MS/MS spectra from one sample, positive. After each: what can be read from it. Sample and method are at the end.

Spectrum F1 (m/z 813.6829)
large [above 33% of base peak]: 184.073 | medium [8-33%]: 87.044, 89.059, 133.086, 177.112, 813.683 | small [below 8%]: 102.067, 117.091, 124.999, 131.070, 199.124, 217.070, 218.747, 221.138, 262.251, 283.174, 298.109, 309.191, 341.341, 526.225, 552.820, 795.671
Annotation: Lipid SM 42:2;O2 (C47H93N2O6P, [M+H]+); chains and positions are not fixed. Retention 8.8 min. CE 35.
Fragment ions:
813.683 C47H94N2O6P+ (precursor)
184.073 C5H15NO4P+
117.091 C6H13O2+
87.044 C4H7O2+

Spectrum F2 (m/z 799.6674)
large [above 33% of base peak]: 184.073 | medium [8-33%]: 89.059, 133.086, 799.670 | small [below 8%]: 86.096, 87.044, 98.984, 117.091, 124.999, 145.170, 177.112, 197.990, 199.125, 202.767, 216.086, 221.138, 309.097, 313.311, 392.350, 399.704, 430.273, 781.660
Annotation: Lipid SM 41:2;O2 (C46H91N2O6P, [M+H]+); chains and positions are not fixed. Retention 8.9 min. CE 35.
Fragment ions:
799.670 C46H92N2O6P+ (precursor)
184.073 C5H15NO4P+
124.999 C2H6O4P+
117.091 C6H13O2+
86.096 C5H12N+

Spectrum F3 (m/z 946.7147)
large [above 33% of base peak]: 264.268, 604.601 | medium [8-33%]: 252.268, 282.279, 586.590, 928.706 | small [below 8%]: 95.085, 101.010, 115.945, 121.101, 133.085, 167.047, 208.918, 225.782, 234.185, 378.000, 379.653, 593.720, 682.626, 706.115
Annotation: Likely formula C52H99NO13 ([M+H]+, ion C52H100NO13+). Likely class: Sphingolipids. Retention 8.9 min. CE 35.
Fragment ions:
928.706 C52H98NO12+
604.601 C40H78NO2+
586.590 C40H76NO+
282.279 C18H36NO+
264.268 C18H34N+
252.268 C17H34N+
234.185 C15H24NO+

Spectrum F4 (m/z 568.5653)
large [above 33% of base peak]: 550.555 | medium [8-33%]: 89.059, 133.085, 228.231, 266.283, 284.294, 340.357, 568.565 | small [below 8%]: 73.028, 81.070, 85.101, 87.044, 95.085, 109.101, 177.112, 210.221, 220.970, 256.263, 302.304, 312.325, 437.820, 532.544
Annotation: C36H73NO3, [M+H]+: Cer 36:0;O2 or an isomer (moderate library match). Retention 8.9 min. CE 35.
Fragment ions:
568.565 C36H74NO3+ (precursor)
550.555 C36H72NO2+
532.544 C36H70NO+
312.325 C20H42NO+
302.304 C18H40NO2+
284.294 C18H38NO+
266.283 C18H36N+
256.263 C16H34NO+
109.101 C8H13+
95.085 C7H11+

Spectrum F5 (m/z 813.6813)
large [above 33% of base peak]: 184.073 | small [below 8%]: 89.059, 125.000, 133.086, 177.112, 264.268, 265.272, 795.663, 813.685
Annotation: Likely formula C47H93N2O6P ([M+H]+, ion C47H94N2O6P+). Likely class: Sphingolipids. Retention 8.9 min. CE 35.
Fragment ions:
813.685 C47H94N2O6P+ (precursor)
184.073 C5H15NO4P+
125.000 C2H6O4P+

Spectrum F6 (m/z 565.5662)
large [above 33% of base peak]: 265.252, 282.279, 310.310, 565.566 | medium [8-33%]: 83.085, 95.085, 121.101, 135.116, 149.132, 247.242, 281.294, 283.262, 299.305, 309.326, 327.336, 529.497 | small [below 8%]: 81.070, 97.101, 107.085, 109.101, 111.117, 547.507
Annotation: Likely formula C36H72N2O2 ([M+H]+, ion C36H73N2O2+). Retention 8.9 min. CE 35.
Chance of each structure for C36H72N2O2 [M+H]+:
N-[2-(hexadecanoylamino)ethyl]octadecanamide, CCCCCCCCCCCCCCCCCC(=O)NCCNC(=O)CCCCCCCCCCCCCCC 46%
other 54%
Fragment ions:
565.566 C36H73N2O2+ (precursor)
327.336 C20H43N2O+
310.310 C20H40NO+
309.326 C20H41N2+
299.305 C18H39N2O+
283.262 C18H35O2+
282.279 C18H36NO+
281.294 C18H37N2+
265.252 C18H33O+
247.242 C18H31+
149.132 C11H17+
135.116 C10H15+
121.101 C9H13+
111.117 C8H15+
109.101 C8H13+
107.085 C8H11+
97.101 C7H13+
95.085 C7H11+
83.085 C6H11+
81.070 C6H9+

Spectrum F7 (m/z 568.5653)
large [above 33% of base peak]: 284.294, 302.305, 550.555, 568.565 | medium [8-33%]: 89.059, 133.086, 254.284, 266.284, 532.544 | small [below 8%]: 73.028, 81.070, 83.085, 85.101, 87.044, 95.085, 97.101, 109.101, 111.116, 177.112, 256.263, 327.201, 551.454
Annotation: C36H73NO3, [M+H]+: Cer 36:0;O2 or an isomer (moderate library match). Retention 9.0 min. CE 35.
Fragment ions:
568.565 C36H74NO3+ (precursor)
550.555 C36H72NO2+
532.544 C36H70NO+
302.305 C18H40NO2+
284.294 C18H38NO+
266.284 C18H36N+
256.263 C16H34NO+
254.284 C17H36N+
111.116 C8H15+
109.101 C8H13+
97.101 C7H13+
95.085 C7H11+

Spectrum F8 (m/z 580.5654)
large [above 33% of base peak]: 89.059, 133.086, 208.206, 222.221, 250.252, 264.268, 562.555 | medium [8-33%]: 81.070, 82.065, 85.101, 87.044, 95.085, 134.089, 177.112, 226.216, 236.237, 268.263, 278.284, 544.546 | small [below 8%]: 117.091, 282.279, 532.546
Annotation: Lipid Cer 37:1;O2 (C37H73NO3, [M+H]+); chains and positions are not fixed. Retention 9.0 min. CE 35.
Fragment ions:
562.555 C37H72NO2+
282.279 C18H36NO+
278.284 C19H36N+
268.263 C17H34NO+
264.268 C18H34N+
250.252 C17H32N+
236.237 C16H30N+
226.216 C14H28NO+
222.221 C15H28N+
208.206 C14H26N+
117.091 C6H13O2+
95.085 C7H11+
87.044 C4H7O2+
85.101 C6H13+
82.065 C5H8N+
81.070 C6H9+

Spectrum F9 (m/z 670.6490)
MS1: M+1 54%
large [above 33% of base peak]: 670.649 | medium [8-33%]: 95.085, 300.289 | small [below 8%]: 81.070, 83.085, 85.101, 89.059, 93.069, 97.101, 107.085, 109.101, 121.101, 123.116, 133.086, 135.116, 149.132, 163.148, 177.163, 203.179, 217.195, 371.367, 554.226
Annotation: Composition C45H84NO2+; not identified further. Likely class: Steroids and steroid derivatives. Retention 9.0 min. CE 35.
Fragment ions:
670.649 C45H84NO2+ (precursor)
371.367 C27H47+
300.289 C18H38NO2+
217.195 C16H25+
203.179 C15H23+
177.163 C13H21+
163.148 C12H19+
149.132 C11H17+
135.116 C10H15+
123.116 C9H15+
121.101 C9H13+
109.101 C8H13+
107.085 C8H11+
97.101 C7H13+
95.085 C7H11+
93.069 C7H9+
85.101 C6H13+
83.085 C6H11+
81.070 C6H9+

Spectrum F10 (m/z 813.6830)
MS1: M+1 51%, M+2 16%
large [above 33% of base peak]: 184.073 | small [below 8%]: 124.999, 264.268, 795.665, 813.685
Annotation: Likely formula C47H93N2O6P ([M+H]+, ion C47H94N2O6P+). Likely class: Sphingolipids. Retention 9.0 min. CE 35.
Fragment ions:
813.685 C47H94N2O6P+ (precursor)
184.073 C5H15NO4P+
124.999 C2H6O4P+

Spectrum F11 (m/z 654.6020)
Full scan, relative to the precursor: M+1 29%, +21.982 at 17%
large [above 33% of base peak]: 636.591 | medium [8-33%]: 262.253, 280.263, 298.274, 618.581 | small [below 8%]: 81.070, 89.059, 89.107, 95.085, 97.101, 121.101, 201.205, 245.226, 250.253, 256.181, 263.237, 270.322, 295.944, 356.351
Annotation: Likely formula C40H79NO5 ([M+H]+, ion C40H80NO5+). Retention 9.0 min. CE 35.
Fragment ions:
636.591 C40H78NO4+
618.581 C40H76NO3+
356.351 C22H46NO2+
298.274 C18H36NO2+
280.263 C18H34NO+
263.237 C18H31O+
262.253 C18H32N+
250.253 C17H32N+
245.226 C18H29+
97.101 C7H13+
95.085 C7H11+
81.070 C6H9+

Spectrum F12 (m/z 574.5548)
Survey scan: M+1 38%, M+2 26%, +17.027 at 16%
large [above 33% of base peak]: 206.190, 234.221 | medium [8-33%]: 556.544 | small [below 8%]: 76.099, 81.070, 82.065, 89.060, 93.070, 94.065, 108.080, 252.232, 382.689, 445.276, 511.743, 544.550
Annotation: Composition C38H72NO2+; not identified further. Retention 9.0 min. CE 35.
Fragment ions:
556.544 C38H70NO+
234.221 C16H28N+
206.190 C14H24N+
108.080 C7H10N+
94.065 C6H8N+

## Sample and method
Organism: Homo sapiens
Instrument: Obitrap ID-X Tribrid
This injection: method: reversed-phase C18, positive ESI, lipidomics; clinical group: deceased body donor; material: tibial bone; decomposition stage: Skeletonised; time: 219 days post-mortem
Project: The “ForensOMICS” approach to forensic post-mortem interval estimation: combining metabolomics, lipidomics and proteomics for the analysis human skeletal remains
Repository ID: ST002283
